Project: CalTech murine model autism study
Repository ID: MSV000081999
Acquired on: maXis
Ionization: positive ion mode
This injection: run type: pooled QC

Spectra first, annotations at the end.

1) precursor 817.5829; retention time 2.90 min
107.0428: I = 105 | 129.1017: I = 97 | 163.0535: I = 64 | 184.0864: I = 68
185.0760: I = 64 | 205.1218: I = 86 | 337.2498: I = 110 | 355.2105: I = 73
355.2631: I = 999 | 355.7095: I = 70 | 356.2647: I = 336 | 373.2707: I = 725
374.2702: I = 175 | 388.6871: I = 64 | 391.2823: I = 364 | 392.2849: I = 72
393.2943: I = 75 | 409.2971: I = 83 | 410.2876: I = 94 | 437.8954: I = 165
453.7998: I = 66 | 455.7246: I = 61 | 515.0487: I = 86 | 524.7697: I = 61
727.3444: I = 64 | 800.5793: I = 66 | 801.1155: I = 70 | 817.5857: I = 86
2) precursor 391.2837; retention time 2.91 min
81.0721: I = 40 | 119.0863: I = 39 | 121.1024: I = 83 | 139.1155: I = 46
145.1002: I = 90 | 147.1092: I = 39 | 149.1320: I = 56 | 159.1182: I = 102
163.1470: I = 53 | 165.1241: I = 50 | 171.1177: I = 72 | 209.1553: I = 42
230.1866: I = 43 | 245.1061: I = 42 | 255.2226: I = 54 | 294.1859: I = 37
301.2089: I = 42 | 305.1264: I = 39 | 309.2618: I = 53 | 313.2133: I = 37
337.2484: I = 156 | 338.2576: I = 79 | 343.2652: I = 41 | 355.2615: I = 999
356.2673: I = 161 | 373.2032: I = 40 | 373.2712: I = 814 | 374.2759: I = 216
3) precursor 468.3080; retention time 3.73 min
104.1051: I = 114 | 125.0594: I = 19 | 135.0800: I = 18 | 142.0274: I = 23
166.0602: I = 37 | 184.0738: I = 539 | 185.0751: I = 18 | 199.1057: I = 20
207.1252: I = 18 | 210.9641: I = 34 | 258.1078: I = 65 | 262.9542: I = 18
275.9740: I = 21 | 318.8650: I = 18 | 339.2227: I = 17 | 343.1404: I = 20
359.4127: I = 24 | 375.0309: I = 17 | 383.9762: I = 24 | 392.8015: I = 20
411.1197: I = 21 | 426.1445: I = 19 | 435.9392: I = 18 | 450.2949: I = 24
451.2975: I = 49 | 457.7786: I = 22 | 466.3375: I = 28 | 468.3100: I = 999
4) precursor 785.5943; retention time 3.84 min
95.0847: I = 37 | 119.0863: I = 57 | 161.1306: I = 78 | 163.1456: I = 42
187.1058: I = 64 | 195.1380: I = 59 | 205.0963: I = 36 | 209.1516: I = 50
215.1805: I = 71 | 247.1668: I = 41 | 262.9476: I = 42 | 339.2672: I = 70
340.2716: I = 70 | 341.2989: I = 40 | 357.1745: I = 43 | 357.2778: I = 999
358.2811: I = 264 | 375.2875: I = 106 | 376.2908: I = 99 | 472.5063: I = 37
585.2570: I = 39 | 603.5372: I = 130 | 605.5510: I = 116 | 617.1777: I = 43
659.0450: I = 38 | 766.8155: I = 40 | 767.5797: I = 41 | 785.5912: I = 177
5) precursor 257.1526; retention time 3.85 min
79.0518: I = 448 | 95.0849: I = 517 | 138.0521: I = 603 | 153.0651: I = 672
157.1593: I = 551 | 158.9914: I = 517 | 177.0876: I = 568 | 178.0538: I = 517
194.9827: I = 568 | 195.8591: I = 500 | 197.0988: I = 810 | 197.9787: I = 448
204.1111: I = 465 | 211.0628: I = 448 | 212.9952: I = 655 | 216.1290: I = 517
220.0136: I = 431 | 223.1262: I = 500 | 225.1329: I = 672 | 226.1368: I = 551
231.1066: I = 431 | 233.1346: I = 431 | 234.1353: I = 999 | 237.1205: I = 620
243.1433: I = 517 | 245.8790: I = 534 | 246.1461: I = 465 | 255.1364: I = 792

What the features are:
1 (817.5829): Ion formula C48H81O10+; adduct and structure open. Confidence 0.95.
Annotated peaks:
  m/z 163.0535 C13H7+
  m/z 205.1218 C13H17O2+
  m/z 337.2498 C24H33O+
  m/z 355.2105 C19H31O6+
  m/z 355.2631 C24H35O2+
  m/z 373.2707 C24H37O3+
  m/z 391.2823 C24H39O4+
  m/z 409.2971 C24H41O5+
  m/z 817.5857 C48H81O10+ precursor
2 (391.2837): C24H38O4, [M+H]+: 3a,7k-chenodeoxy-cholic-acid or an isomer (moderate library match). C1(=O)CC2CC(O)CCC2(C)C2CCC3(C)C(C(C)CCC(=O)O)CCC3C12 Ambiguous: 12-Ketolithocholic acid (CC(CCC(=O)O)C1CCC2C3CCC4CC(O)CCC4(C)C3CC(=O)C12C) fits too. May be an in-source fragment of 1.
Annotated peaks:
  m/z 355.2615 C24H35O2+ (loss of 2 H2O)
  m/z 373.2712 C24H37O3+ (loss of H2O)
3 (468.3080): Ion formula C22H47NO7P+; adduct and structure open. Confidence 1.00.
Annotated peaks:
  m/z 258.1078 C8H21NO6P+
  m/z 450.2949 C22H45NO6P+ (loss of H2O)
  m/z 468.3100 C22H47NO7P+ precursor
4 (785.5943): Ion formula C48H81O8+; adduct and structure open.
Annotated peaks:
  m/z 119.0863 C9H11+
  m/z 195.1380 C12H19O2+
  m/z 209.1516 C13H21O2+
  m/z 215.1805 C16H23+
  m/z 247.1668 C16H23O2+
  m/z 339.2672 C24H35O+
  m/z 357.2778 C24H37O2+
  m/z 375.2875 C24H39O3+
  m/z 603.5372 C39H71O4+ (loss of C9H10O4)
  m/z 605.5510 C39H73O4+ (loss of C9H8O4)
  m/z 767.5797 C48H79O7+ (loss of H2O)
  m/z 785.5912 C48H81O8+ precursor
5 (257.1526): Unknown.
